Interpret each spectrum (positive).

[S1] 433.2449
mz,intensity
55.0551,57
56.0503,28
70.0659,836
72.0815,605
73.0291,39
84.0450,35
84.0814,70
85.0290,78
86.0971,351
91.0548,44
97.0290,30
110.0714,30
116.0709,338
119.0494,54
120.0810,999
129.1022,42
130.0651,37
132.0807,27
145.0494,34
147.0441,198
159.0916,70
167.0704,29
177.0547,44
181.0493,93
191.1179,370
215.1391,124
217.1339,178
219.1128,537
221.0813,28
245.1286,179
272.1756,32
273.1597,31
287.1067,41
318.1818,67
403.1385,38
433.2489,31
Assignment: Fragments: 120.0810 C8H10N+, 70.0659 C4H8N+. Likely formula C22H32N4O5 ([M+H]+, ion C22H33N4O5+). Energy setting: 27.5.
Ranked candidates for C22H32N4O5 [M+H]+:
- CC(NC(=O)C(N)Cc1ccccc1)C(=O)NC(C(=O)N1CCCC1C(=O)O)C(C)C (in silico): 0.14
- CC(N)C(=O)NC(Cc1ccccc1)C(=O)NC(C(=O)N1CCCC1C(=O)O)C(C)C (in silico): 0.03
- something else: 0.83

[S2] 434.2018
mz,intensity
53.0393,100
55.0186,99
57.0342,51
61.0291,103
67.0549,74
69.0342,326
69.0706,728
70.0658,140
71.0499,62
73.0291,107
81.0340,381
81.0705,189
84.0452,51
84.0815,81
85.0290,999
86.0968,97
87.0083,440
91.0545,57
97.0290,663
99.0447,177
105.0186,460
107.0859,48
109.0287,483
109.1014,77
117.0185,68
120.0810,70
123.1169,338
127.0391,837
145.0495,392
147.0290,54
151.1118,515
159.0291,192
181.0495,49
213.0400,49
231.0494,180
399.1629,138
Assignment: Main product ions: 151.1118 C10H15O+, 127.0391 C6H7O3+, 109.0287 C6H5O2+, 97.0290 C5H5O2+, 85.0290 C4H5O2+, 69.0706 C5H9+. Likely formula C19H28O10 ([M+NH4]+, ion C19H32NO10+). Energy setting: 27.5.

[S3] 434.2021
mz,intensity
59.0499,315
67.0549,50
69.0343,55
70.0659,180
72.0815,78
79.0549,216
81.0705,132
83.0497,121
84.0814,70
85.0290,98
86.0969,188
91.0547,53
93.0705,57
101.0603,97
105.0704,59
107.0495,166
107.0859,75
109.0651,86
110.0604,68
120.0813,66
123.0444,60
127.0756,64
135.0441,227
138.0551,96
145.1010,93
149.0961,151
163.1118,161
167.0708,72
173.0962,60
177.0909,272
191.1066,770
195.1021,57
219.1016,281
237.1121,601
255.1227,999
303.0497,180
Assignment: Fragment formulas: 255.1227 C13H19O5+, 191.1066 C12H15O2+. Likely formula C19H28O10 ([M+NH4]+, ion C19H32NO10+). Energy setting: 27.5.

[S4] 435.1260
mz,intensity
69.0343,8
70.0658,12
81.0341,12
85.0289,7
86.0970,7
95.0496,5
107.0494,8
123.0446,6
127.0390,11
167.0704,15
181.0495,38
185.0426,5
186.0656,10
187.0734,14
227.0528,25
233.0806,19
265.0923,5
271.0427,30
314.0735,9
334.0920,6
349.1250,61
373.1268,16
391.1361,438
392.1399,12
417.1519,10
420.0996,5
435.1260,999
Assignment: Main product ions: 391.1361 C18H24NaO8+, 271.0427 C9H12NaO8+, 227.0528 C8H12NaO6+, 181.0495 C9H9O4+. Likely formula C19H24O10 ([M+Na]+, ion C19H24NaO10+). Energy setting: 27.5.
Ranked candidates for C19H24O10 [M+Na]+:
- C=CCc1ccc(OC2OC(COC(=O)CC(=O)O)C(O)C(O)C2O)c(OC)c1: 0.45
- something else: 0.55

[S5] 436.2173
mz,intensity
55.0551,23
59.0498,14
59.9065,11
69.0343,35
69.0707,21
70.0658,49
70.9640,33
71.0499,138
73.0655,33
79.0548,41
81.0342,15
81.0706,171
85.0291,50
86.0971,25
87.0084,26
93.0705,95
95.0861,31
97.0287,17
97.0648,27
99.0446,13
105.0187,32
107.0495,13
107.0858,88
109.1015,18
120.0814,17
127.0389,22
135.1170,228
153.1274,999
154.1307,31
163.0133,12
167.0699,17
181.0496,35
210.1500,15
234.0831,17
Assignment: Likely formula C19H30O10 ([M+NH4]+, ion C19H34NO10+). Energy setting: 27.5.

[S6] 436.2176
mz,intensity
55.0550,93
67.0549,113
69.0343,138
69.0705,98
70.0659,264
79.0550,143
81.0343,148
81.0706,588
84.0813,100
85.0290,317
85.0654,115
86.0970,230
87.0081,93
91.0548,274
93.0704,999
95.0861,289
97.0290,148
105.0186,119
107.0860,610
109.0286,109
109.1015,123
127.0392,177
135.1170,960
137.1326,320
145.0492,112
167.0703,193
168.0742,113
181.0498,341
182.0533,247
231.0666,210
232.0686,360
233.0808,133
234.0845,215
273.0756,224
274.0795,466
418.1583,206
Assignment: Assigned ions: 181.0498 C9H9O4+, 137.1326 C10H17+, 135.1170 C10H15+, 107.0860 C8H11+, 93.0704 C7H9+, 81.0706 C6H9+. Ion formula C19H34NO10+; adduct and structure open. Energy setting: 27.5.

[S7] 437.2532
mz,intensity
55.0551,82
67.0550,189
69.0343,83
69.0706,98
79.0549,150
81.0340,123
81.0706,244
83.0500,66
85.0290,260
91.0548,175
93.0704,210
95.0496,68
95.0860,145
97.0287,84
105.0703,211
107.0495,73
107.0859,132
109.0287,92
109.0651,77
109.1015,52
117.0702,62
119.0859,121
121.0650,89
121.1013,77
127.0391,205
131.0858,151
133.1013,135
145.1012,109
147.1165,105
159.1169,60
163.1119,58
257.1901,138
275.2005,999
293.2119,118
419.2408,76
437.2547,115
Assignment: Assigned ions: 275.2005 C18H27O2+, 127.0391 C6H7O3+, 105.0703 C8H9+, 93.0704 C7H9+, 85.0290 C4H5O2+, 81.0706 C6H9+. Ion formula C24H37O7+; adduct and structure open. Energy setting: 27.5.

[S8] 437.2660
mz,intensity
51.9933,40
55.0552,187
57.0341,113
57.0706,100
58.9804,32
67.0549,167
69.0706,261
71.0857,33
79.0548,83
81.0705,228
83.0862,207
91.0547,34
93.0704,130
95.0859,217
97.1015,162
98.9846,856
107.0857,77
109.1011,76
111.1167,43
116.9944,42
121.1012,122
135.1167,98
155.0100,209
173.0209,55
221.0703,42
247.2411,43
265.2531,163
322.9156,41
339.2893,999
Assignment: Neutral losses: H3O4P (phosphoric acid) to 339.2893. [M+H]+ of C21H41O7P. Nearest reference: LPA 18:1; the fit is partial. Energy setting: 27.5.

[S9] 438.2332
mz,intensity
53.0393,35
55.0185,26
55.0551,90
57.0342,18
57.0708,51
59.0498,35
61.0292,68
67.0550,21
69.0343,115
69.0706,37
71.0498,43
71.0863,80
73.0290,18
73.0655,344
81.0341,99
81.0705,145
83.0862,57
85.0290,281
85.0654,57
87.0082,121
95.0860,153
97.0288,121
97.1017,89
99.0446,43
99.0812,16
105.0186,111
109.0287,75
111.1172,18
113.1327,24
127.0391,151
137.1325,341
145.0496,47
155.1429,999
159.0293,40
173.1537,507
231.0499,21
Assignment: Assigned ions: 173.1537 C10H21O2+, 155.1429 C10H19O+, 137.1325 C10H17+, 73.0655 C4H9O+. Likely formula C19H32O10 ([M+NH4]+, ion C19H36NO10+). Energy setting: 27.5.

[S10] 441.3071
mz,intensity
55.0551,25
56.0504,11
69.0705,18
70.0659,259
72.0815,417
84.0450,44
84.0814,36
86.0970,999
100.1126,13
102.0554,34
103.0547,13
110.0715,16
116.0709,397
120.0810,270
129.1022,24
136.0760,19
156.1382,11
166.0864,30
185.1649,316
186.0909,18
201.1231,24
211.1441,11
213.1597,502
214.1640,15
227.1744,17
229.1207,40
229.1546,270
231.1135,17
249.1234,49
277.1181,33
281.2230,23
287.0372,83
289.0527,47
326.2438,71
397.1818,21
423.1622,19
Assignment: Main product ions: 213.1597 C11H21N2O2+, 86.0970 C5H12N+. Likely formula C22H40N4O5 ([M+H]+, ion C22H41N4O5+). Energy setting: 27.5.

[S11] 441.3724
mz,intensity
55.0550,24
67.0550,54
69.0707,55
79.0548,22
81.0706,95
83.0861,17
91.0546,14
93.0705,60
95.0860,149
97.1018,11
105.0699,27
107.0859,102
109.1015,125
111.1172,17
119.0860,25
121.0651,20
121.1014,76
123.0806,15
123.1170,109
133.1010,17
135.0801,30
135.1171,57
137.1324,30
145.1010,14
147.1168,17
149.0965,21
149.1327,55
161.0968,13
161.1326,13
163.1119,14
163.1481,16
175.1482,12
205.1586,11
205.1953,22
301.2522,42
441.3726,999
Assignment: Main product ions: 109.1015 C8H13+, 95.0860 C7H11+. Ion formula C30H49O2+; adduct and structure open. Energy setting: 27.5.
Ranked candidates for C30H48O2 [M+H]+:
- allobetulone, CC1(C)CCC23CCC4(C)C(CCC5C6(C)CCC(=O)C(C)(C)C6CCC54C)C2C1OC3: 0.08
- Betulinaldehyde, C=C(C)C1CCC2(C=O)CCC3(C)C(CCC4C5(C)CCC(O)C(C)(C)C5CCC43C)C12: 0.04
- CC1(C)CCC23CCC4(C)C(CCC5C6(C)C(=O)CCC(C)(C)C6CCC54C)C2C1OC3: 0.04
- C=C(C=O)C1CCC2(C)CCC3(C)C(CCC4C5(C)CCC(O)C(C)(C)C5CCC43C)C12: 0.03
- something else: 0.81

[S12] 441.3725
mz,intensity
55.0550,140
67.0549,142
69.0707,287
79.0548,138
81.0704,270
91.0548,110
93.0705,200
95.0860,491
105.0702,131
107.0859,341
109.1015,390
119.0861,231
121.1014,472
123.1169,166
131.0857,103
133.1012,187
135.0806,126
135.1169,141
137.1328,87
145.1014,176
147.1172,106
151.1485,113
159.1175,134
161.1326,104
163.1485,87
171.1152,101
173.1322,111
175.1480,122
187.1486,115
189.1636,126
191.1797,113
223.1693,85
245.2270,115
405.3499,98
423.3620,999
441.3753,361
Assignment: Peaks explained: 423.3620 C30H47O+, 121.1014 C9H13+, 109.1015 C8H13+, 107.0859 C8H11+, 95.0860 C7H11+, 69.0707 C5H9+. Ion formula C30H49O2+; adduct and structure open. Likely class: Prenol lipids. Energy setting: 27.5.

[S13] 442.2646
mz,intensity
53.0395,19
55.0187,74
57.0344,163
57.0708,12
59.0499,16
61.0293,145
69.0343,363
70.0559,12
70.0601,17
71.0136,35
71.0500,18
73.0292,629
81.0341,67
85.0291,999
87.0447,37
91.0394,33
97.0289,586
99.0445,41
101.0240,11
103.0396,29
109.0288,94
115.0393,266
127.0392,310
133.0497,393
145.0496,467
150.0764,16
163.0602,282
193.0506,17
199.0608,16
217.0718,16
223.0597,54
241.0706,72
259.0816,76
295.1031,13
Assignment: Main product ions: 145.0496 C6H9O4+, 97.0289 C5H5O2+, 85.0291 C4H5O2+, 73.0292 C3H5O2+. [M+NH4]+ of C19H36O10: CCCCCCCCOC1OC(COC2OCC(O)C(O)C2O)C(O)C(O)C1O, or an isomer much like it. Energy setting: 27.5.
Ranked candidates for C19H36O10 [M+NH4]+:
- CCCCCCCCOC1OC(COC2OCC(O)C(O)C2O)C(O)C(O)C1O: 0.15
- something else: 0.85

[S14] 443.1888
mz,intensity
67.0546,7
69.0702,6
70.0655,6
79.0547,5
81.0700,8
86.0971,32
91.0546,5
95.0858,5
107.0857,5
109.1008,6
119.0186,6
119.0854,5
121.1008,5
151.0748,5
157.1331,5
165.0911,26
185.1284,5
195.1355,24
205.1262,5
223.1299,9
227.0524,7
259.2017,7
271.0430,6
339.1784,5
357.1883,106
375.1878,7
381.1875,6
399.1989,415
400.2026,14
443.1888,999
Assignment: Fragment formulas: 399.1989 C18H32NaO8+, 357.1883 C16H30NaO7+, 195.1355 C10H20NaO2+, 165.0911 C10H13O2+. Likely formula C19H32O10 ([M+Na]+, ion C19H32NaO10+). Energy setting: 27.5.

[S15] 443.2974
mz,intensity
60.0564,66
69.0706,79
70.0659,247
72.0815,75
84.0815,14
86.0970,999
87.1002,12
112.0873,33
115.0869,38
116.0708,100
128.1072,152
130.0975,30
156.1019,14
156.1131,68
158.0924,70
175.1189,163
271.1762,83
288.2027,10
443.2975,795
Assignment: Main product ions: 271.1762 C12H23N4O3+, 175.1189 C6H15N4O2+, 128.1072 C7H14NO+, 116.0708 C5H10NO2+, 86.0970 C5H12N+, 70.0659 C4H8N+. Likely formula C20H38N6O5 ([M+H]+, ion C20H39N6O5+). Energy setting: 27.5.
Ranked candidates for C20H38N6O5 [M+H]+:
- Leupeptin acid, CC(=O)NC(CC(C)C)C(=O)NC(CC(C)C)C(=O)NC(CCCN=C(N)N)C(=O)O: 0.30
- something else: 0.70

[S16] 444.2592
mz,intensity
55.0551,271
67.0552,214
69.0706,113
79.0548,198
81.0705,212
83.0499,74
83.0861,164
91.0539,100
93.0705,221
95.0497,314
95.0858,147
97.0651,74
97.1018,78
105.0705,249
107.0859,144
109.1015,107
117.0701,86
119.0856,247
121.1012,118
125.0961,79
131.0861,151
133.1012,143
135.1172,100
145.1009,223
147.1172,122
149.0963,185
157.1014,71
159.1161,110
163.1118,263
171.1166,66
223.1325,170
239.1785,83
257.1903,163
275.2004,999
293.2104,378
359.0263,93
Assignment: Fragment formulas: 275.2004 C18H27O2+, 163.1118 C11H15O+, 119.0856 C9H11+, 105.0705 C8H9+, 95.0497 C6H7O+, 55.0551 C4H7+. Likely formula C22H34O8 ([M+NH4]+, ion C22H38NO8+). Energy setting: 27.5.

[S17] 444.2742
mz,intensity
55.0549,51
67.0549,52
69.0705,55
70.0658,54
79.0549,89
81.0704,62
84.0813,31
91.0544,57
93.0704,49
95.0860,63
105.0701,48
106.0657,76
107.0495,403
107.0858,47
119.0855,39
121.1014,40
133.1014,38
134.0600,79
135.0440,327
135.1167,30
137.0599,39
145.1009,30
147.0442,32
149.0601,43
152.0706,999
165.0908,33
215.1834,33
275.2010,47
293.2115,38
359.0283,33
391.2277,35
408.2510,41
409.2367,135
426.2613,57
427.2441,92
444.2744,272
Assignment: Assigned ions: 152.0706 C8H10NO2+, 135.0440 C8H7O2+, 107.0495 C7H7O+. Ion formula C26H38NO5+; adduct and structure open. Energy setting: 27.5.

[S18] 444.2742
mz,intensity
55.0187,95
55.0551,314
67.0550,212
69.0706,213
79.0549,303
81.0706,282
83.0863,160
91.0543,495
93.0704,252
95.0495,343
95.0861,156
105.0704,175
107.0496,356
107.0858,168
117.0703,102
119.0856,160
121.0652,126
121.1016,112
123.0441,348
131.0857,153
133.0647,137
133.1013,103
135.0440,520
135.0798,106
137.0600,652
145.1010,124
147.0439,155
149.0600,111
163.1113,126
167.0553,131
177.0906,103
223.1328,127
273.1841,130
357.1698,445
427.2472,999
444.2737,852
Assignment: Fragments: 427.2472 C26H35O5+, 137.0600 C8H9O2+. Ion formula probably C26H38NO5+. Energy setting: 27.5.

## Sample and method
Organism listed for the study: Portulaca oleracea
Mass spectrometer: Q Exactive
Data set: Reference metabolome of Portulaca oleracea, several tissues, redundant spectra removed
